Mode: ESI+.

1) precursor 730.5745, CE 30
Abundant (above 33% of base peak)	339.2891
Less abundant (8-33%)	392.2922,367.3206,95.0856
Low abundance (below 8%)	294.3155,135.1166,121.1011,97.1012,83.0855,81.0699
Fragment formulas: 392.2922 C20H43NO4P+, 367.3206 C23H43O3+, 339.2891 C21H39O3+. Ion C41H81NO7P+, likely [M+H]+ of C41H80NO7P; structure open. Likely class: Glycerophospholipids. Confidence 0.98. RT 6.5 min.

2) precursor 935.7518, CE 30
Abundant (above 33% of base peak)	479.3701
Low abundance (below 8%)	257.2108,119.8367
Best ion formula, uncertain: C54H104NaO10+. RT 4.2 min.

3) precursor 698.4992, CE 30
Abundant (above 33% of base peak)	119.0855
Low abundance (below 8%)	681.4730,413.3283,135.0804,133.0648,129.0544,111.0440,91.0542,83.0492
Assigned ions: 681.4730 C42H65O7+, 119.0855 C9H11+. Best ion formula, uncertain: C42H68NO7+. Confidence 0.72. RT 4.6 min.

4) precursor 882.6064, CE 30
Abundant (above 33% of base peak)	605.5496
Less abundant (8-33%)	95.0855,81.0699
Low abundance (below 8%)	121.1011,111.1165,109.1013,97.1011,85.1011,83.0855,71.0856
Fragments: 605.5496 C39H73O4+, 95.0855 C7H11+, 81.0699 C6H9+. Lipid: PI 36:1 (C45H85O13P, [M+NH4]+). Only the total of carbons and double bonds is known. RT 5.3 min.

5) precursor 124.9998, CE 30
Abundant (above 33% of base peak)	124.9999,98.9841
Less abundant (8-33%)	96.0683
Ion formula C2H6O4P+; adduct and structure open. May be an in-source fragment. Confidence 0.98. RT 4.6 min.

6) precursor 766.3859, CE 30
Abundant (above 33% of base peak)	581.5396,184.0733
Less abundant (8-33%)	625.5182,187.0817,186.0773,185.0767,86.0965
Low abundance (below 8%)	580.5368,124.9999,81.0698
Not annotated. RT 5.4 min.

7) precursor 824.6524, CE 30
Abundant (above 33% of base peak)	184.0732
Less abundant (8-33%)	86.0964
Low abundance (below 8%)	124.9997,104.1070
Lipid PC O-40:4 (C48H90NO7P, [M+H]+); chains and positions are not fixed. Confidence 0.93. RT 6.3 min.

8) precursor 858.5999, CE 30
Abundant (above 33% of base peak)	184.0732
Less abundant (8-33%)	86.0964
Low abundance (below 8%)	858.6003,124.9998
Fragments: 184.0732 C5H15NO4P+, 86.0964 C5H12N+. Ion C50H85NO8P+, likely [M+H]+ of C50H84NO8P; structure open. Likely class: Glycerophospholipids. Confidence 0.99. RT 4.8 min.

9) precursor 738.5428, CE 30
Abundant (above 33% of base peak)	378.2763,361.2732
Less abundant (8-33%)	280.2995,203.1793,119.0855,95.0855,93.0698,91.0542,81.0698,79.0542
Assigned ions: 378.2763 C19H41NO4P+, 361.2732 C23H37O3+. Ion C42H77NO7P+, likely [M+H]+ of C42H76NO7P; structure open. Likely class: Glycerophospholipids. Confidence 0.95. RT 5.6 min.

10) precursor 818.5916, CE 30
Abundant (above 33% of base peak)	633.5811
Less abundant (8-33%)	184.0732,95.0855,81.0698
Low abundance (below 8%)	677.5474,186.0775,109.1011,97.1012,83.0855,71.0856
Fragments: 633.5811 C41H77O4+, 95.0855 C7H11+, 81.0698 C6H9+. Fragments are those of a phosphatidylserine. Mass fits PS 38:1, C44H84NO10P, as [M+H]+. RT 6.1 min.

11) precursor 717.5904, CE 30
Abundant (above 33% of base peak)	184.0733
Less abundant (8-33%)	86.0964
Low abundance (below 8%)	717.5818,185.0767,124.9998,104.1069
Fragments: 184.0733 C5H15NO4P+, 124.9998 C2H6O4P+, 86.0964 C5H12N+. sphingomyelin; SM 35:1;O2; C40H81N2O6P; [M+H]+. RT 5.0 min.

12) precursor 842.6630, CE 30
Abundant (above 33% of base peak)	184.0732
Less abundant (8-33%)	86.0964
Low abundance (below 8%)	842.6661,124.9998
Fragments: 184.0732 C5H15NO4P+, 124.9998 C2H6O4P+, 86.0964 C5H12N+. Ion C48H93NO8P+, likely [M+H]+ of C48H92NO8P; structure open. Likely class: Glycerophospholipids. Confidence 1.00. RT 6.7 min.

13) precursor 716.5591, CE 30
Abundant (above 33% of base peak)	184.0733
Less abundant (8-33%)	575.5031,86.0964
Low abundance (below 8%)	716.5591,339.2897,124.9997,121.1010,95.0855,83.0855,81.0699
Main product ions: 575.5031 C37H67O4+, 184.0733 C5H15NO4P+, 86.0964 C5H12N+. Ion C40H79NO7P+, likely [M+H]+ of C40H78NO7P; structure open. Likely class: Glycerophospholipids. Confidence 0.92. RT 5.1 min.

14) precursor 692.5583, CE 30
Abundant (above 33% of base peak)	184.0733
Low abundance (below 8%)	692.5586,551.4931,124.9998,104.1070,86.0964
Fragment formulas: 184.0733 C5H15NO4P+, 86.0964 C5H12N+. [M+H]+ of PC O-30:0, C38H78NO7P (rule-based lipid annotation). Only the total of carbons and double bonds is known. RT 5.1 min.

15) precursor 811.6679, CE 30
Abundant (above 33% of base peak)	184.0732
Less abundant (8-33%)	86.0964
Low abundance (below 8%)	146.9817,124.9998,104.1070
Fragments: 184.0732 C5H15NO4P+, 124.9998 C2H6O4P+, 86.0964 C5H12N+. [M+H]+ of SM 42:3;O2, C47H91N2O6P (rule-based lipid annotation). Sum composition; the individual chains are not resolved. RT 6.0 min.

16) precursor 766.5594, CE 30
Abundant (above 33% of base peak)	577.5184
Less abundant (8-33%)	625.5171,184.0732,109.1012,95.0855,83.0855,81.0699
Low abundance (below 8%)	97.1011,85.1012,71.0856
Peaks explained: 625.5171 C34H74O7P+, 577.5184 C37H69O4+, 95.0855 C7H11+, 81.0699 C6H9+. Level 3: PG 34:1 | C40H77O10P | [M+NH4]+. RT 4.9 min.

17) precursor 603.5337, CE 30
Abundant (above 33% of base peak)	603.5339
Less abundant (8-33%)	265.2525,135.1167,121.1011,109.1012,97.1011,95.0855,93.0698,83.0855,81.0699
Main product ions: 121.1011 C9H13+, 95.0855 C7H11+, 83.0855 C6H11+, 81.0699 C6H9+. Ion formula C39H71O4+; adduct and structure open. Likely class: Glycerolipids. Confidence 1.00. RT 4.8 min.

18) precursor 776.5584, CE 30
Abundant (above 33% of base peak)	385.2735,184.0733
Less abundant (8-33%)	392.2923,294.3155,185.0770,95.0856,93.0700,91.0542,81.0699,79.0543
Main product ions: 392.2923 C20H43NO4P+, 385.2735 C25H37O3+, 184.0733 C5H15NO4P+, 93.0700 C7H9+, 81.0699 C6H9+, 79.0543 C6H7+. Ion formula C45H79NO7P+; adduct and structure open. Likely class: Glycerophospholipids. Confidence 0.99. RT 5.8 min.

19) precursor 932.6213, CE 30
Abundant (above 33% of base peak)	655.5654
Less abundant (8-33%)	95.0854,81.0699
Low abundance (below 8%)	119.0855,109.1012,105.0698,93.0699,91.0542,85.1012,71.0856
Fragments: 655.5654 C43H75O4+, 95.0854 C7H11+, 91.0542 C7H7+, 81.0699 C6H9+. Lipid: PI 40:4 (C49H87O13P, [M+NH4]+). RT 5.2 min.

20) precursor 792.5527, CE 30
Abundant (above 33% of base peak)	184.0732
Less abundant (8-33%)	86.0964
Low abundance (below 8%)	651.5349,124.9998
Peaks explained: 184.0732 C5H15NO4P+, 124.9998 C2H6O4P+, 86.0964 C5H12N+. Best ion formula, uncertain: C45H79NO8P+. RT 5.1 min.

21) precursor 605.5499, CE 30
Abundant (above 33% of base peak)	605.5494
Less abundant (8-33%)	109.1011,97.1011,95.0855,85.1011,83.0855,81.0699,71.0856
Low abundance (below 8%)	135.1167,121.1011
Fragment formulas: 109.1011 C8H13+, 97.1011 C7H13+, 95.0855 C7H11+, 83.0855 C6H11+, 81.0699 C6H9+, 71.0856 C5H11+. Ion formula C39H73O4+; adduct and structure open. Likely class: Glycerolipids. Confidence 1.00. RT 5.3 min.

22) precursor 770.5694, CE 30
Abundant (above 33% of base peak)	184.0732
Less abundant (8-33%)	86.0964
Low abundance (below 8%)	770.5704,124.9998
Peaks explained: 184.0732 C5H15NO4P+, 124.9998 C2H6O4P+, 86.0964 C5H12N+. Ion C43H81NO8P+, likely [M+H]+ of C43H80NO8P; structure open. Likely class: Glycerophospholipids. Confidence 0.98. RT 4.8 min.

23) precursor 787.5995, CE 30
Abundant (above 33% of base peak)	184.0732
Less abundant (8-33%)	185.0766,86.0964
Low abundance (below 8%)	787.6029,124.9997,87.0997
Unknown. RT 5.4 min.

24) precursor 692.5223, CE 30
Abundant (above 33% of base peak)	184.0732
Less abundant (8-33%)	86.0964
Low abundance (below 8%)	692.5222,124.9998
Peaks explained: 184.0732 C5H15NO4P+, 86.0964 C5H12N+. Lipid PC 29:0 (C37H74NO8P, [M+H]+); chains and positions are not fixed. Confidence 0.98. RT 4.4 min.

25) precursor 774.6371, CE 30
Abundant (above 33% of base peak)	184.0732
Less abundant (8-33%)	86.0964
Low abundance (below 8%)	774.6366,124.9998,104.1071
Fragments: 184.0732 C5H15NO4P+, 86.0964 C5H12N+. Lipid PC O-36:1 (C44H88NO7P, [M+H]+); chains and positions are not fixed. Confidence 0.99. RT 6.4 min.

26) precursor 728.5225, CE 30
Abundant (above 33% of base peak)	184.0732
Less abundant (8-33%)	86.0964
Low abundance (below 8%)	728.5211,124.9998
Peaks explained: 184.0732 C5H15NO4P+, 86.0964 C5H12N+. Lipid PC 32:3 (C40H74NO8P, [M+H]+); chains and positions are not fixed. Confidence 0.97. RT 4.2 min.

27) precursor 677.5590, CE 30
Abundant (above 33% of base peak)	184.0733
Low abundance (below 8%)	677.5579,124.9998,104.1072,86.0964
Assigned ions: 184.0733 C5H15NO4P+, 86.0964 C5H12N+. Ion C37H78N2O6P+, likely [M+H]+ of C37H77N2O6P; structure open. Likely class: Sphingolipids. Confidence 0.93. RT 4.3 min.

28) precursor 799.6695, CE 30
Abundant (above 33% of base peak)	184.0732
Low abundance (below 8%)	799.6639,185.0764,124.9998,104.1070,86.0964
Fragments: 184.0732 C5H15NO4P+, 86.0964 C5H12N+. sphingomyelin; SM 41:2;O2; C46H91N2O6P; [M+H]+. Sum composition; the individual chains are not resolved. RT 6.3 min.

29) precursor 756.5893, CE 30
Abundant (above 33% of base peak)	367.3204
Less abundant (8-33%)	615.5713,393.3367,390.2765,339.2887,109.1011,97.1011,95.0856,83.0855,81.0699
Peaks explained: 390.2765 C20H41NO4P+, 367.3204 C23H43O3+, 95.0856 C7H11+. Lipid PE O-38:3 (C43H82NO7P, [M+H]+); chains and positions are not fixed. Confidence 0.98. RT 6.5 min.

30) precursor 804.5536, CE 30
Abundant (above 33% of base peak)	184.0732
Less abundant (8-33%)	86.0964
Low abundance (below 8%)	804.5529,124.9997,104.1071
Fragments: 184.0732 C5H15NO4P+, 124.9997 C2H6O4P+, 86.0964 C5H12N+. Ion C46H79NO8P+, likely [M+H]+ of C46H78NO8P; structure open. Likely class: Glycerophospholipids. Confidence 0.99. RT 4.3 min.

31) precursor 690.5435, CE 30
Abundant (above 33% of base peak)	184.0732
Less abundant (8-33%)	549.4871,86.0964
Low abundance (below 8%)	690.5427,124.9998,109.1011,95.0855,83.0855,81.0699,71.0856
Fragments: 549.4871 C35H65O4+, 184.0732 C5H15NO4P+, 124.9998 C2H6O4P+, 86.0964 C5H12N+. Lipid: PC O-30:1 (C38H76NO7P, [M+H]+). RT 5.0 min.

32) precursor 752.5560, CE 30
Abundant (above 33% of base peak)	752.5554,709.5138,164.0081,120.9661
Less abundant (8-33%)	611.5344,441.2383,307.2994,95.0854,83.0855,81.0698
Lipid PE O-36:2 (C41H80NO7P, [M+Na]+); chains and positions are not fixed. Another ion of the same compound would help confirm this. Confidence 0.91. RT 6.5 min.

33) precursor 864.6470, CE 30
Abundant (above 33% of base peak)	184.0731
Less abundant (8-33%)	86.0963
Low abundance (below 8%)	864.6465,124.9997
Fragment formulas: 184.0731 C5H15NO4P+, 124.9997 C2H6O4P+, 86.0963 C5H12N+. Ion C50H91NO8P+, likely [M+H]+ of C50H90NO8P; structure open. Likely class: Glycerophospholipids. Confidence 1.00. RT 5.9 min.

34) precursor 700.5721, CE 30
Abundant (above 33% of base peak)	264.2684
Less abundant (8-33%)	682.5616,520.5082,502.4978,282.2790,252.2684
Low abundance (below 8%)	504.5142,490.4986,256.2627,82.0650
Assigned ions: 682.5616 C40H76NO7+, 520.5082 C34H66NO2+, 502.4978 C34H64NO+, 282.2790 C18H36NO+, 264.2684 C18H34N+, 252.2684 C17H34N+. Lipid: HexCer 18:1;O2/16:0 (C40H77NO8, [M+H]+). Double-bond positions are not determined. RT 4.9 min.

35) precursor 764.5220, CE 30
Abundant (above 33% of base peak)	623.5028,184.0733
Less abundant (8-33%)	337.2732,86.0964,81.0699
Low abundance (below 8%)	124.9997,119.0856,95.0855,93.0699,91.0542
Main product ions: 623.5028 C41H67O4+, 337.2732 C21H37O3+, 184.0733 C5H15NO4P+, 86.0964 C5H12N+. Ion formula C43H75NO8P+; adduct and structure open. Likely class: Glycerophospholipids. Confidence 1.00. RT 4.6 min.

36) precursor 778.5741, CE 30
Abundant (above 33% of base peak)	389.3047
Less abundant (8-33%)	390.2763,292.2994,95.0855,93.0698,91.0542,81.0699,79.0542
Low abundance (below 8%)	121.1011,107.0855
Main product ions: 390.2763 C20H41NO4P+, 389.3047 C25H41O3+, 95.0855 C7H11+, 81.0699 C6H9+. Ion C45H81NO7P+, likely [M+H]+ of C45H80NO7P; structure open. Confidence 0.99. RT 5.8 min.

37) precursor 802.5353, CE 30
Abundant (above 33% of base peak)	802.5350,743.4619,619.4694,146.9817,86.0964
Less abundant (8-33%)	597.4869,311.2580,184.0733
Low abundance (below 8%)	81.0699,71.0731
Main product ions: 743.4619 C41H69NaO8P+, 597.4869 C39H65O4+, 146.9817 C2H5NaO4P+, 86.0964 C5H12N+. Lipid PC 36:5 (C44H78NO8P, [M+Na]+); chains and positions are not fixed. Confidence 0.93. RT 4.4 min.

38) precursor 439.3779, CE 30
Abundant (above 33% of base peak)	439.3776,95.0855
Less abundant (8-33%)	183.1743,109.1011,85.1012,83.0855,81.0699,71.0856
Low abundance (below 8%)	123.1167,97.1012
Main product ions: 183.1743 C12H23O+, 95.0855 C7H11+. Ion formula C27H51O4+; adduct and structure open. Likely class: Glycerolipids. Confidence 0.99. RT 4.2 min.

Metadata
Organism or sample type: Homo sapiens
Instrument: Thermo Q Exactive HF hybrid Orbitrap
Sample: method: reversed phase C18, positive mode; material: iPSC-derived cardiomyocytes; time: 12 days; treatment: fatty acid supplementation; genotype: HADHA mutant; mass range: lowmz
Title: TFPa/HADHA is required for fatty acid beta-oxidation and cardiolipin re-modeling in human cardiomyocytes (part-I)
